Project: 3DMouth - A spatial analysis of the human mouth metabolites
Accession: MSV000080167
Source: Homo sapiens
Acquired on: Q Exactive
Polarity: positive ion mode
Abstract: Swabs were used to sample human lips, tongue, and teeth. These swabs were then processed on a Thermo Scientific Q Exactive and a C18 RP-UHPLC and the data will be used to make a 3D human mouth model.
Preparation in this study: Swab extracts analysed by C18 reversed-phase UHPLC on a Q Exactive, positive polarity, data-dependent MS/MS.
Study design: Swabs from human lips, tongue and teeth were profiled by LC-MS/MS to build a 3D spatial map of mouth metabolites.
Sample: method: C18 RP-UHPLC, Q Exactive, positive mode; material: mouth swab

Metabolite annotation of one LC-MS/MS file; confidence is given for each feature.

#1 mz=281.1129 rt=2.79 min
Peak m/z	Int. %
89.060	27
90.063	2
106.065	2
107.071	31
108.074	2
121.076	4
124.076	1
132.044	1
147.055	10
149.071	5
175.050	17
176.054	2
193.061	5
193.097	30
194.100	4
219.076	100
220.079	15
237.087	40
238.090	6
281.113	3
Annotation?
Precursor ion composition C13H17N2O5+; no structure assigned.
Peaks: 281.113 = precursor; 237.087 = C11H13N2O4+ (loss of C2H4O); 219.076 = C11H11N2O3+ (loss of C2H6O2); 193.097 = C10H13N2O2+ (loss of C3H4O3); 193.061 = C9H9N2O3+ (loss of C4H8O2); 175.050 = C9H7N2O2+ (loss of C4H10O3); 149.071 = C8H9N2O+ (loss of C5H8O4); 147.055 = C8H7N2O+ (loss of C5H10O4); 107.071 = C4H11O3+ (loss of C9H6N2O2); 89.060 = C4H9O2+ (loss of C9H8N2O3)

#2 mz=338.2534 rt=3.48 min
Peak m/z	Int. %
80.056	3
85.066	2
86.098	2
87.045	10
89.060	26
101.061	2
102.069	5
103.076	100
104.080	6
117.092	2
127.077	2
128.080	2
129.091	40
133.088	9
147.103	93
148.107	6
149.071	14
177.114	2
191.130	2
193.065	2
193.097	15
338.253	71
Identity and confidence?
Composition C16H36NO6+; not identified further. Another ion of the same compound would help confirm this.
Peaks: 338.253 = precursor; 129.091 = C7H13O2+; 103.076 = C5H11O2+; 89.060 = C4H9O2+; 87.045 = C4H7O2+

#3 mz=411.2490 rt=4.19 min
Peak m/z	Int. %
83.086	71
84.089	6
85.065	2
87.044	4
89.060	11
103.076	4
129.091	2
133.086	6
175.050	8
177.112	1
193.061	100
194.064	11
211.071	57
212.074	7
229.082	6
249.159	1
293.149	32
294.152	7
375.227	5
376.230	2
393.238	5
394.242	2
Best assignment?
Formula only (level 4): C21H34N2O6, [M+H]+.
Peaks: 393.238 = C21H33N2O5+ (loss of H2O); 375.227 = C21H31N2O4+ (loss of 2 H2O); 293.149 = C15H21N2O4+ (loss of C6H14O2); 229.082 = C9H13N2O5+ (loss of C12H22O); 211.071 = C9H11N2O4+; 193.061 = C9H9N2O3+; 175.050 = C9H7N2O2+; 87.044 = C4H7O2+; 83.086 = C6H11+

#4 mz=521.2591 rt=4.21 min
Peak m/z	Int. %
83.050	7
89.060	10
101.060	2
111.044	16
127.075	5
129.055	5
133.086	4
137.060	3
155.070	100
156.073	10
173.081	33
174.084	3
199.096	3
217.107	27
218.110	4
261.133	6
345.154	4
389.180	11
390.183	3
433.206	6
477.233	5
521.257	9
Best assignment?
Composition C24H41O12+; not identified further. Likely class: Carboxylic acids and derivatives.
Peaks: 521.257 = precursor; 477.233 = C22H37O11+ (loss of C2H4O); 433.206 = C20H33O10+ (loss of C4H8O2); 389.180 = C18H29O9+ (loss of C6H12O3); 345.154 = C16H25O8+ (loss of C8H16O4); 261.133 = C12H21O6+; 217.107 = C10H17O5+; 173.081 = C8H13O4+; 129.055 = C6H9O3+; 127.075 = C7H11O2+; 111.044 = C6H7O2+; 89.060 = C4H9O2+; 83.050 = C5H7O+

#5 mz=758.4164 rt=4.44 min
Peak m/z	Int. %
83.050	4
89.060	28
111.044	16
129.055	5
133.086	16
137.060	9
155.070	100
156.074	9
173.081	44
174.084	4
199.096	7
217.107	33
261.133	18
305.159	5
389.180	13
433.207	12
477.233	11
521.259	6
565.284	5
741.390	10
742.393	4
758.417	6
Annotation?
Best ion formula, uncertain: C34H64NO17+.
Peaks: 758.417 = precursor; 741.390 = C34H61O17+ (loss of NH3); 521.259 = C24H41O12+; 477.233 = C22H37O11+; 433.207 = C20H33O10+; 389.180 = C18H29O9+; 305.159 = C14H25O7+; 261.133 = C12H21O6+; 217.107 = C10H17O5+; 199.096 = C10H15O4+; 173.081 = C8H13O4+; 137.060 = C8H9O2+; 129.055 = C6H9O3+; 111.044 = C6H7O2+; 89.060 = C4H9O2+; 83.050 = C5H7O+

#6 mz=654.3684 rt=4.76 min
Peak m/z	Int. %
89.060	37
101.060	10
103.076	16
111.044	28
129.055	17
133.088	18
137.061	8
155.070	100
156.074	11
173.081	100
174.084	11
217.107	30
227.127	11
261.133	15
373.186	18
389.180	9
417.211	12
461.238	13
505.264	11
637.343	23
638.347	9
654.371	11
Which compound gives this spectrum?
Ion C30H56NO14+; neutral C30H52O14, RDBE 5; structure open.
Peaks: 654.371 = precursor; 637.343 = C30H53O14+ (loss of NH3); 505.264 = C24H41O11+ (loss of C6H15NO3); 461.238 = C22H37O10+ (loss of C8H19NO4); 417.211 = C20H33O9+; 373.186 = C18H29O8+; 261.133 = C12H21O6+; 227.127 = C12H19O4+; 217.107 = C10H17O5+; 173.081 = C8H13O4+; 129.055 = C6H9O3+; 111.044 = C6H7O2+; 103.076 = C5H11O2+; 101.060 = C5H9O2+; 89.060 = C4H9O2+

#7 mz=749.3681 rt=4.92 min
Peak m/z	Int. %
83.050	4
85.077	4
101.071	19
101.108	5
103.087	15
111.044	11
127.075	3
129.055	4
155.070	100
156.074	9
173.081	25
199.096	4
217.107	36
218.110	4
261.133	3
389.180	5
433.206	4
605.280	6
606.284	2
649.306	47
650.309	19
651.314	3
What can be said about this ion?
Level 4: C40H45FN10O4 | [M+H]+.
Peaks: 433.206 = C17H25N10O4+; 173.081 = C8H13O4+; 111.044 = C6H7O2+; 103.087 = C4H11N2O+; 101.108 = C5H13N2+; 101.071 = C4H9N2O+; 85.077 = C4H9N2+; 83.050 = C5H7O+

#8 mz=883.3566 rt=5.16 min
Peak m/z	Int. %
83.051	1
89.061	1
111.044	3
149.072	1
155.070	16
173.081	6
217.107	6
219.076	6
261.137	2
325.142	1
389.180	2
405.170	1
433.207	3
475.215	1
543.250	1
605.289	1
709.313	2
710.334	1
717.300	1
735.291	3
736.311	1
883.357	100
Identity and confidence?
No confident match or formula.

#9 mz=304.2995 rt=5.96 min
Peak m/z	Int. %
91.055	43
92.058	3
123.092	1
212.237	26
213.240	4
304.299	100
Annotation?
[M]+ of C21H38N: Benzododecinium, CCCCCCCCCCCC[N+](C)(C)Cc1ccccc1, or an isomer much like it. Likely class: Benzene and substituted derivatives.
Candidates for C21H38N [M]+, with the chance of each: Benzododecinium, CCCCCCCCCCCC[N+](C)(C)Cc1ccccc1 (97%); other (3%)
Peaks: 304.299 = precursor; 212.237 = C14H30N+ (loss of C7H8); 91.055 = C7H7+

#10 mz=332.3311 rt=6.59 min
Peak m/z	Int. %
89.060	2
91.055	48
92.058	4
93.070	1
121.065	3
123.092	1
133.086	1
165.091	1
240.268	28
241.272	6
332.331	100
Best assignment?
[M]+ of C23H42N: Benzyl-dimethyl-tetradecylammonium, CCCCCCCCCCCCCC[N+](C)(C)Cc1ccccc1, or an isomer much like it. Likely class: Benzene and substituted derivatives.
Candidates for C23H42N [M]+, with the chance of each: Benzyl-dimethyl-tetradecylammonium, CCCCCCCCCCCCCC[N+](C)(C)Cc1ccccc1 (93%); other (7%)
Peaks: 332.331 = precursor; 240.268 = C16H34N+ (loss of C7H8); 91.055 = C7H7+

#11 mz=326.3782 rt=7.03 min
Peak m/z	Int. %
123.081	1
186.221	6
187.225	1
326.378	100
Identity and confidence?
[M]+ of C22H48N: Didecyl-dimethylammonium, CCCCCCCCCC[N+](C)(C)CCCCCCCCCC, or an isomer much like it. Likely class: Organonitrogen compounds.
Candidates for C22H48N [M]+, with the chance of each: Didecyl-dimethylammonium, CCCCCCCCCC[N+](C)(C)CCCCCCCCCC (93%); other (7%)
Peaks: 326.378 = precursor; 186.221 = C12H28N+ (loss of C10H20)
